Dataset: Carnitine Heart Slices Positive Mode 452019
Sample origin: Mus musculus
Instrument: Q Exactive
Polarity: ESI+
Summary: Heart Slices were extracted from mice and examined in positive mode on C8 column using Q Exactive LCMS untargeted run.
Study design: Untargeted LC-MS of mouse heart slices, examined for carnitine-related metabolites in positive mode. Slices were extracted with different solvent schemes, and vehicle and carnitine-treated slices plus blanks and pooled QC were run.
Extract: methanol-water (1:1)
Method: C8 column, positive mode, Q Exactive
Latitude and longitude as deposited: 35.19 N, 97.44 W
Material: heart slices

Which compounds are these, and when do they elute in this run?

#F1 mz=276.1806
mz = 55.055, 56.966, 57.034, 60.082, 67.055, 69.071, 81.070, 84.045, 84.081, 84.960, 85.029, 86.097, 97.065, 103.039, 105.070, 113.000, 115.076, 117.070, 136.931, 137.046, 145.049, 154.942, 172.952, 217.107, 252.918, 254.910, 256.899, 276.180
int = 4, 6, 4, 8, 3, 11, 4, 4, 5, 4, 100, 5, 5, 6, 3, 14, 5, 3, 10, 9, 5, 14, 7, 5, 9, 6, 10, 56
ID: Fragments are those of a acylcarnitine. Mass fits CAR 6:0;O, C13H25NO5, as [M+H]+. The places of the oxygens and of any double bond are not determined. tR 1.6 min.
Assigned peaks: 55.055 C4H7+ | 60.082 C3H10N+ | 69.071 C5H9+ | 84.081 C5H10N+ | 85.029 C4H5O2+ | 86.097 C5H12N+ | 97.065 C6H9O+ | 103.039 C4H7O3+ | 115.076 C6H11O2+ | 137.046 C4H9O5+ | 145.049 C6H9O4+ | 217.107 C10H17O5+ (C3H9N lost) | 276.180 C13H26NO5+ precursor

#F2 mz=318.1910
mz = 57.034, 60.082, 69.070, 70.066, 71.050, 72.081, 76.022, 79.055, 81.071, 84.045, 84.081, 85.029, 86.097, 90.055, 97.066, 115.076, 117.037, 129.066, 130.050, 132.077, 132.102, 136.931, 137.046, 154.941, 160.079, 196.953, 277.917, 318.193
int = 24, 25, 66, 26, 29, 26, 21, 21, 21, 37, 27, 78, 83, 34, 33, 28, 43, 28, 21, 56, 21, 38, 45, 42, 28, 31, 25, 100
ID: acylcarnitine; CAR 8:1;O2; C15H27NO6; [M+H]+. Only the carbons, unsaturation and extra oxygens of the chain are known. tR 1.2 min.
Assigned peaks: 57.034 C3H5O+ | 60.082 C3H10N+ | 69.070 C5H9+ | 70.066 C4H8N+ | 71.050 C4H7O+ | 72.081 C4H10N+ | 79.055 C6H7+ | 81.071 C6H9+ | 84.045 C4H6NO+ | 84.081 C5H10N+ | 85.029 C4H5O2+ | 86.097 C5H12N+ | 90.055 C3H8NO2+ | 97.066 C6H9O+ | 115.076 C6H11O2+ | 130.050 C5H8NO3+ | 132.102 C6H14NO2+ | 137.046 C4H9O5+ | 318.193 C15H28NO6+ precursor

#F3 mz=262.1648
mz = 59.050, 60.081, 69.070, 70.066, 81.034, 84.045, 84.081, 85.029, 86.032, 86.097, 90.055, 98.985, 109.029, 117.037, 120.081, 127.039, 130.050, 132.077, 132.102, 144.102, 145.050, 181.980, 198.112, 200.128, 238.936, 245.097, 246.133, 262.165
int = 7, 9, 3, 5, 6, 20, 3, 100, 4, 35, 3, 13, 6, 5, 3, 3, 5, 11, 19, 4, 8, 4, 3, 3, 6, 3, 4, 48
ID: acylcarnitine; CAR 5:0;O; C12H23NO5; [M+H]+. tR 1.2 min.
Assigned peaks: 59.050 C3H7O+ | 60.081 C3H10N+ | 70.066 C4H8N+ | 81.034 C5H5O+ | 84.045 C4H6NO+ | 85.029 C4H5O2+ | 86.097 C5H12N+ | 109.029 C6H5O2+ | 130.050 C5H8NO3+ | 132.102 C6H14NO2+ | 145.050 C6H9O4+ | 262.165 C12H24NO5+ precursor

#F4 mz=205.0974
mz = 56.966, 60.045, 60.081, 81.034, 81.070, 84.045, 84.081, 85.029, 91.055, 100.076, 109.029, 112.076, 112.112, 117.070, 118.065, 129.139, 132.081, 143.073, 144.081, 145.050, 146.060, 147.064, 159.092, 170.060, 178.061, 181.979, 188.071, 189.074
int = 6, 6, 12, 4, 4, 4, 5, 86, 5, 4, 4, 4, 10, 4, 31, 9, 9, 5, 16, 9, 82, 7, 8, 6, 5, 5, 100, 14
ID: C11H12N2O2, [M+H]+: Tryptophan or an isomer (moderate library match). c1(CC(N)C(=O)O)c[nH]c2ccccc12 Alternative with the same formula: O=C(O)CNCc1c[nH]c2ccccc12. tR 1.4 min.
Assigned peaks: 91.055 C7H7+ | 117.070 C9H9+ (C2H4N2O2 lost) | 118.065 C8H8N+ (C3H5NO2 lost) | 132.081 C9H10N+ (C2H3NO2 lost) | 144.081 C10H10N+ (CH3NO2 lost) | 146.060 C9H8NO+ (C2H5NO lost) | 159.092 C10H11N2+ (CH2O2 lost) | 170.060 C11H8NO+ (H2O + NH3 lost) | 188.071 C11H10NO2+ (NH3 lost)

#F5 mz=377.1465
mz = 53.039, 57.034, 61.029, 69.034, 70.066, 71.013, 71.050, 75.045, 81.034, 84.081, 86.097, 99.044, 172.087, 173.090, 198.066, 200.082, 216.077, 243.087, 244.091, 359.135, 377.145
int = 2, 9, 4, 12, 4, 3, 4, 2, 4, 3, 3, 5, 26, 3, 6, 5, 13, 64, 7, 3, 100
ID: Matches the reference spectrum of Riboflavin. Formula C17H20N4O6, ion [M+H]+, structure Cc1cc2nc3c(=O)[nH]c(=O)nc-3n(CC(O)C(O)C(O)CO)c2cc1C. tR 2.1 min.
Assigned peaks: 53.039 C4H5+ | 57.034 C3H5O+ | 61.029 C2H5O2+ | 69.034 C4H5O+ | 71.013 C3H3O2+ | 71.050 C4H7O+ | 75.045 C3H7O2+ | 81.034 C5H5O+ | 99.044 C5H7O2+ | 172.087 C10H10N3+ | 198.066 C11H8N3O+ | 200.082 C11H10N3O+ | 216.077 C11H10N3O2+ | 359.135 C17H19N4O5+ (H2O lost) | 377.145 C17H21N4O6+ precursor

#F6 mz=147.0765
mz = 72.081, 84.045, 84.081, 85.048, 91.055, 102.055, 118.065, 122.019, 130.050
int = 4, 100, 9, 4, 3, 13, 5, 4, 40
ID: Level 2: Glutamine | C5H10N2O3 | [M+H]+ | N=C(O)CCC(N)C(=O)O No standard was run, so an isomer is possible. tR 1.2 min.
Assigned peaks: 84.045 C4H6NO+ (CH5NO2 lost) | 102.055 C4H8NO2+ (CH3NO lost) | 130.050 C5H8NO3+ (NH3 lost)

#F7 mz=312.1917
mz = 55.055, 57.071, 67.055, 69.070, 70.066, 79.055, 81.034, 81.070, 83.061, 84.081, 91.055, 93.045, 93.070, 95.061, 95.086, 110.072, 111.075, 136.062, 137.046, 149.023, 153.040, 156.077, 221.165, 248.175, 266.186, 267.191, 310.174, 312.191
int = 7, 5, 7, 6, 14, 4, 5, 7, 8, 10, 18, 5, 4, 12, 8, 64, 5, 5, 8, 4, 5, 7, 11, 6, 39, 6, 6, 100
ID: C15H26N3O4+; most likely C15H25N3O4 as [M+H]+. No structure assigned. tR 1.4 min.
Assigned peaks: 55.055 C4H7+ | 57.071 C4H9+ | 67.055 C5H7+ | 69.070 C5H9+ | 70.066 C4H8N+ | 79.055 C6H7+ | 81.034 C5H5O+ | 81.070 C6H9+ | 83.061 C4H7N2+ | 84.081 C5H10N+ | 91.055 C7H7+ | 93.045 C5H5N2+ | 93.070 C7H9+ | 95.061 C5H7N2+ | 95.086 C7H11+ | 110.072 C5H8N3+ | 136.062 C4H10NO4+ | 149.023 C8H5O3+ | 156.077 C6H10N3O2+ | 221.165 C13H21N2O+ (C2H5NO3 lost) | 266.186 C14H24N3O2+ (CH2O2 lost) | 312.191 C15H26N3O4+ precursor
Candidates for C15H25N3O4 [M+H]+, with the chance of each: O=C(CCCCCCCCO)NC(Cc1cnc[nH]1)C(=O)O (in silico), p=7% | CCCCCCCC(O)C(=O)NC(Cc1cnc[nH]1)C(=O)O (in silico), p=6% | not listed, p=87%

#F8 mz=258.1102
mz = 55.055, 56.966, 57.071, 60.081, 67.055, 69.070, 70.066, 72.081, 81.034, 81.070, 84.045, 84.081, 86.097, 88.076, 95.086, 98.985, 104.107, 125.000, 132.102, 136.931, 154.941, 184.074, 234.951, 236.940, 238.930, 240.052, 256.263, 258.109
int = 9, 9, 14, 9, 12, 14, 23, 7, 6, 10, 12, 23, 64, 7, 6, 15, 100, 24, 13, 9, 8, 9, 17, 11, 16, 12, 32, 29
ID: Composition C8H21NO6P+; not identified further. tR 1.2 min.
Assigned peaks: 55.055 C4H7+ | 57.071 C4H9+ | 60.081 C3H10N+ | 67.055 C5H7+ | 69.070 C5H9+ | 70.066 C4H8N+ | 72.081 C4H10N+ | 81.034 C5H5O+ | 81.070 C6H9+ | 84.045 C4H6NO+ | 84.081 C5H10N+ | 86.097 C5H12N+ | 88.076 C4H10NO+ | 95.086 C7H11+ | 98.985 H4O4P+ | 104.107 C5H14NO+ | 125.000 C2H6O4P+ | 132.102 C6H14NO2+ | 258.109 C8H21NO6P+ precursor

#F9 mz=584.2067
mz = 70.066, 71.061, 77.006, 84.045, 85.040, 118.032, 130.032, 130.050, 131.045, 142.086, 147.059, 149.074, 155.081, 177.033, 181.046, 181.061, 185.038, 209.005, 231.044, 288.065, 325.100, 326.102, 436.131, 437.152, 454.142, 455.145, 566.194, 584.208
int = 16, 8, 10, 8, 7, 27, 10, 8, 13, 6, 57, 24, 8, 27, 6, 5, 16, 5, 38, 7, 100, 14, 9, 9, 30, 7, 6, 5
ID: C21H38N5O10S2+; most likely C21H37N5O10S2 as [M+H]+. No structure assigned. tR 1.9 min.
Assigned peaks: 70.066 C4H8N+ | 71.061 C3H7N2+ | 77.006 C2H5OS+ | 84.045 C4H6NO+ | 85.040 C3H5N2O+ | 118.032 C4H8NOS+ | 130.032 C5H8NOS+ | 130.050 C5H8NO3+ | 131.045 C4H7N2O3+ | 142.086 C7H12NO2+ | 147.059 C5H11N2OS+ | 149.074 C5H13N2OS+ | 155.081 C7H11N2O2+ | 177.033 C5H9N2O3S+ | 181.061 C8H9N2O3+ | 185.038 C7H9N2O2S+ | 231.044 C8H11N2O4S+ | 566.194 C21H36N5O9S2+ (H2O lost) | 584.208 C21H38N5O10S2+ precursor
Candidates for C21H37N5O10S2 [M+H]+, with the chance of each: CC(C)(CO)C(O)C(=O)NCCC(=O)NCCSSCC(NC(=O)CCC(N)C(=O)O)C(=O)NCC(=O)O (in silico), p=23% | not listed, p=77%

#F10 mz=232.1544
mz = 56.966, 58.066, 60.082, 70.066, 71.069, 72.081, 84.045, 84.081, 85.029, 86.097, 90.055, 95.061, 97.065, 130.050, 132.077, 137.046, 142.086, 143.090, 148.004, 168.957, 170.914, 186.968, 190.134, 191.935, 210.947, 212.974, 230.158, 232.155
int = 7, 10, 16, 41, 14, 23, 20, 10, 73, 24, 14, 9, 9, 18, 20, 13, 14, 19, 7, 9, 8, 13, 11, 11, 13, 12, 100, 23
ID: CAR 4:0, C11H21NO4, [M+H]+; acylcarnitine by its class-specific fragments. tR 1.1 min.
Assigned peaks: 58.066 C3H8N+ | 60.082 C3H10N+ | 70.066 C4H8N+ | 72.081 C4H10N+ | 84.045 C4H6NO+ | 84.081 C5H10N+ | 85.029 C4H5O2+ | 86.097 C5H12N+ | 90.055 C3H8NO2+ | 97.065 C6H9O+ | 130.050 C5H8NO3+ | 142.086 C7H12NO2+ (C4H10O2 lost) | 232.155 C11H22NO4+ precursor
